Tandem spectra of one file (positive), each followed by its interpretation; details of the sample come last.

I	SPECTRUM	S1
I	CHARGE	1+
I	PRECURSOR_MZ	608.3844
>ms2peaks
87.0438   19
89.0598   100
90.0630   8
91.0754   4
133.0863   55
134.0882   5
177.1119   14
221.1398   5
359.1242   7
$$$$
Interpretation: [M+NH4]+ of C26H54O14. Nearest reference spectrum HO-PEG13-OH, O(CCOCCOCCOCCO)CCOCCOCCOCCOCCOCCOCCOCCOCCO; the fit is partial, so an isomer is as likely. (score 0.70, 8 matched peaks). tR 8.2 min.

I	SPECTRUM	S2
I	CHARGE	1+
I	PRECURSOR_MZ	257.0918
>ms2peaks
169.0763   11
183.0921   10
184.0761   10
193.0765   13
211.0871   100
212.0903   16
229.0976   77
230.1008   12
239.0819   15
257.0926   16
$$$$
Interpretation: Likely formula C14H12N2O3 ([M+H]+, ion C14H13N2O3+). (p = 0.99). tR 8.4 min.
Possible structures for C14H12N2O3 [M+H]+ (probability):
- dichotomine A, CC(O)c1nc(C(=O)O)cc2c1[nH]c1ccccc12, p=0.28
- something else, p=0.72

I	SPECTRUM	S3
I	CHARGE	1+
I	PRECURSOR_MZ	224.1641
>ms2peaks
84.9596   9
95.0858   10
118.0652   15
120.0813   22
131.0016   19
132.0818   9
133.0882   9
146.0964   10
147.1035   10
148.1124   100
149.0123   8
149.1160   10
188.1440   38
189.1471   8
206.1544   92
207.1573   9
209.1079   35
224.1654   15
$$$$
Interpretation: Likely formula C13H21NO2 ([M+H]+, ion C13H22NO2+). Likely class: Benzene and substituted derivatives. (p = 0.96). tR 8.6 min.
Possible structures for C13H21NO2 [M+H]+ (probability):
- 1-[N-(2-hydroxypropyl)-4-methylanilino]propan-2-ol, Cc1ccc(N(CC(C)O)CC(C)O)cc1, p=0.34
- 1-[N-(2-hydroxypropyl)-3-methylanilino]propan-2-ol, Cc1cccc(N(CC(C)O)CC(C)O)c1, p=0.15
- 1-[N-(2-hydroxypropyl)-2-methylanilino]propan-2-ol, Cc1ccccc1N(CC(C)O)CC(C)O, p=0.06
- something else, p=0.45

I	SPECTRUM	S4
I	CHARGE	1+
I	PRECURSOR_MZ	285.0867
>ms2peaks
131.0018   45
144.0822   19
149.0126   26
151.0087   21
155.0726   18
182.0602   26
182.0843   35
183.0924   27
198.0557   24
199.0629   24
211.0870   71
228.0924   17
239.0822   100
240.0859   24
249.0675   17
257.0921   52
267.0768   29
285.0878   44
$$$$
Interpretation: Likely formula C15H12N2O4 ([M+H]+, ion C15H13N2O4+). (p = 0.92). tR 8.6 min.

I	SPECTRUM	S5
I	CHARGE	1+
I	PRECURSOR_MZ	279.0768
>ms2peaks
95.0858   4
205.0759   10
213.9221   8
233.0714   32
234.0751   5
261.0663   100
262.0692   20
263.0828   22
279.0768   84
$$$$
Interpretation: Likely formula C16H10N2O3 ([M+H]+, ion C16H11N2O3+). (p = 0.90). tR 8.7 min.

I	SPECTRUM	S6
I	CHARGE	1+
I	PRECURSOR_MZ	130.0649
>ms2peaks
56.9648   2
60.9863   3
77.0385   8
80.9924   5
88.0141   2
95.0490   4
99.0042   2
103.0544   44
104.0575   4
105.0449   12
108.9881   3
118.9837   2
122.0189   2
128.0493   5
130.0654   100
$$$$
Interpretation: The ion is C9H8N+. (p = 1.00). tR 9.1 min.

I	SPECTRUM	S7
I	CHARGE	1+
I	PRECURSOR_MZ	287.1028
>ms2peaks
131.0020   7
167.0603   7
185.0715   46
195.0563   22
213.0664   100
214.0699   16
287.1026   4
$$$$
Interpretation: Likely formula C15H14N2O4 ([M+H]+, ion C15H15N2O4+). (p = 0.91). tR 9.4 min.
Possible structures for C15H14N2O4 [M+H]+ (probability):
- O=C(OCC(O)CO)c1cc2c(cn1)[nH]c1ccccc12 (in silico), p=0.10
- something else, p=0.90

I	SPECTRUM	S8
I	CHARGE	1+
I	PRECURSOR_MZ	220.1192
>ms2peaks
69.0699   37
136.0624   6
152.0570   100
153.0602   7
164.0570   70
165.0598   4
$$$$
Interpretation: The ion is C10H14N5O+. (p = 1.00). tR 9.6 min.

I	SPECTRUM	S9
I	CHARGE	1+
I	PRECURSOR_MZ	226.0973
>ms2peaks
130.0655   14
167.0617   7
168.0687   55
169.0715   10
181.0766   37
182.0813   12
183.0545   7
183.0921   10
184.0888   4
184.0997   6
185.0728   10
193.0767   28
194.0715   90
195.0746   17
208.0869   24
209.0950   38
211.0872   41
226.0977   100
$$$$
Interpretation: Likely formula C13H11N3O ([M+H]+, ion C13H12N3O+). (p = 0.81). tR 9.8 min.

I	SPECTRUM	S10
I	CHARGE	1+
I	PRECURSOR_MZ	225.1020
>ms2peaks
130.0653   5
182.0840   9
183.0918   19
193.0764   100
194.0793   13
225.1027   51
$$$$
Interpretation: The ion is C14H13N2O+. (p = 1.00). tR 9.9 min.

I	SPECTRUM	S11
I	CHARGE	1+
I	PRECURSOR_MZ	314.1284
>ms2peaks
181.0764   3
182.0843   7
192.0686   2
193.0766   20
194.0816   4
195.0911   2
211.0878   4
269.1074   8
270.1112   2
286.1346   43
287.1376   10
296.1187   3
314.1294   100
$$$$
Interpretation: Likely formula C20H15N3O ([M+H]+, ion C20H16N3O+). (p = 0.84). tR 9.9 min.
Possible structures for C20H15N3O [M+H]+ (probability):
- O=CNc1ccccc1C1=Nc2ccccc2Nc2ccccc21 (in silico), p=0.15
- something else, p=0.85

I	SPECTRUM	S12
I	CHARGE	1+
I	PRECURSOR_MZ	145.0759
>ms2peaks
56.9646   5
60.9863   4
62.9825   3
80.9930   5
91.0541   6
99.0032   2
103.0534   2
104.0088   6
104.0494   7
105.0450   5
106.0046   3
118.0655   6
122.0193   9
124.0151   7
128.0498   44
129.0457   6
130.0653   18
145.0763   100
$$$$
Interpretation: Likely formula C9H8N2 ([M+H]+, ion C9H9N2+). (p = 0.99). tR 10.0 min.
Possible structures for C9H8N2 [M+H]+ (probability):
- Benzodiazepine, C1=Cc2ccccc2NN=C1, p=0.32
- 2-aminoquinoline, Nc1ccc2ccccc2n1, p=0.15
- 4-Aminoquinoline, Nc1ccnc2ccccc12, p=0.12
- 3-Aminoquinoline, Nc1cnc2ccccc2c1, p=0.07
- something else, p=0.34

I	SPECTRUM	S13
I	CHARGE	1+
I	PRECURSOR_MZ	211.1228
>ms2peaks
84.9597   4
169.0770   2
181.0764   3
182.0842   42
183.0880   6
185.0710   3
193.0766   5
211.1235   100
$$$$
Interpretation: Likely formula C14H14N2 ([M+H]+, ion C14H15N2+). (p = 0.99). tR 10.0 min.
Possible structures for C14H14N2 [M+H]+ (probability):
- 1-propyl-9H-pyrido[3,4-b]indole, CCCc1nccc2c1[nH]c1ccccc12, p=0.36
- 3-Amino-9-ethylcarbazole, CCn1c2ccccc2c2cc(N)ccc21, p=0.14
- something else, p=0.50

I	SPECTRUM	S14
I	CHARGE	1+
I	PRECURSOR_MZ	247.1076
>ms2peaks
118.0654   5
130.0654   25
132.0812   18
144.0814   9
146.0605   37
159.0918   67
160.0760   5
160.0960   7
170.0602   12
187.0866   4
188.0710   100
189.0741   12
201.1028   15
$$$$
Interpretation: Putatively N-Acetyltryptophan (C13H14N2O3, [M+H]+): C(Cc1c[nH]c2ccccc12)(NC(C)=O)C(=O)O. tR 10.1 min.

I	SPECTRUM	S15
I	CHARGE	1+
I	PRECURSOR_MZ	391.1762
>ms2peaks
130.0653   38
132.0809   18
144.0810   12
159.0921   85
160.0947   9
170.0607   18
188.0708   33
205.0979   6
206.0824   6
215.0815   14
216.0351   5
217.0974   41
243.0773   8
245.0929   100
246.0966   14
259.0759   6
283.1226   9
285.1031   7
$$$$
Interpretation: [M+H]+ of C22H22N4O3. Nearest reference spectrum H-trp-trp-oh, NC(Cc1c[nH]c2ccccc12)C(=O)NC(Cc1c[nH]c2ccccc12)C(=O)O; the fit is partial, so an isomer is as likely. Compound class: Organic acids and derivatives > Carboxylic acids and derivatives. tR 10.1 min.

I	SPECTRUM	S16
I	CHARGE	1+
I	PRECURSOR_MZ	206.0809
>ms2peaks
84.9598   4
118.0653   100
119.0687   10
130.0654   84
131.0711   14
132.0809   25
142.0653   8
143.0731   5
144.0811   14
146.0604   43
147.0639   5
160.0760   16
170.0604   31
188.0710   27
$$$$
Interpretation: C11H11NO3, seen as [M+H]+. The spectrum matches Indolelactic acid, O=C(O)C(O)Cc1c[nH]c2ccccc12 (MSI level 2). Class: Organoheterocyclic compounds / Indoles and derivatives. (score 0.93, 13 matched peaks). tR 10.1 min.

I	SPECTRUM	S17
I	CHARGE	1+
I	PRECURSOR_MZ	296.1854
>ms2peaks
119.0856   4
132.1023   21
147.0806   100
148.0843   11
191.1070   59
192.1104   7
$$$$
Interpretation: Likely formula C16H25NO4 ([M+H]+, ion C16H26NO4+). Likely class: Benzene and substituted derivatives. (p = 0.91). tR 10.1 min.
Possible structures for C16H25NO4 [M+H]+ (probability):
- Cc1cc(C)c(C(=O)OCCN(CCO)CCO)c(C)c1 (in silico), p=0.19
- something else, p=0.81

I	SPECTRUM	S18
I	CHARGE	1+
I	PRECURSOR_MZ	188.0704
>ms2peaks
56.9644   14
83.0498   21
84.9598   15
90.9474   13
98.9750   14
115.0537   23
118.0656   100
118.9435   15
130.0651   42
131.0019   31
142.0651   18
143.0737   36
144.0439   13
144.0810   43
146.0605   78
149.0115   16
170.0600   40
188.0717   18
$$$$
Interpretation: The ion is C11H10NO2+. (p = 1.00). tR 10.1 min.

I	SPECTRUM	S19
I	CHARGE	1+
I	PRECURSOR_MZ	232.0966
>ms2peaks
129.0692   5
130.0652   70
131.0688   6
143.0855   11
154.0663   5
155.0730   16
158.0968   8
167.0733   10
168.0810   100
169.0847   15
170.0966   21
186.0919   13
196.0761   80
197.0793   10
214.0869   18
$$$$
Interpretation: Likely formula C13H13NO3 ([M+H]+, ion C13H14NO3+). (p = 0.99). tR 10.3 min.

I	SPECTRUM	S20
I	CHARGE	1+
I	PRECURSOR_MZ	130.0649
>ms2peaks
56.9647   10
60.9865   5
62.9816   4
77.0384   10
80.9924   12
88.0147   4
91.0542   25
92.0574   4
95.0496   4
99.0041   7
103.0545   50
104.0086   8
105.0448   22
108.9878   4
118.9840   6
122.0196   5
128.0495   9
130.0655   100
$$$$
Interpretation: The ion is C9H8N+. (p = 1.00). tR 10.4 min.

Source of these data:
Organism or sample type: Pseudomonas fluorescens
Acquired on: maXis
Preparation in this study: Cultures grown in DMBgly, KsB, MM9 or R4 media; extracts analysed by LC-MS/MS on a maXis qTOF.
Strain: Pf0-1 LK194 Gac+
Medium: DMBgly
Study: Dataset Creation from GNPS Molcular Networking - Pseudomonas, streptomycetes, and Nocardia spp.
Tags: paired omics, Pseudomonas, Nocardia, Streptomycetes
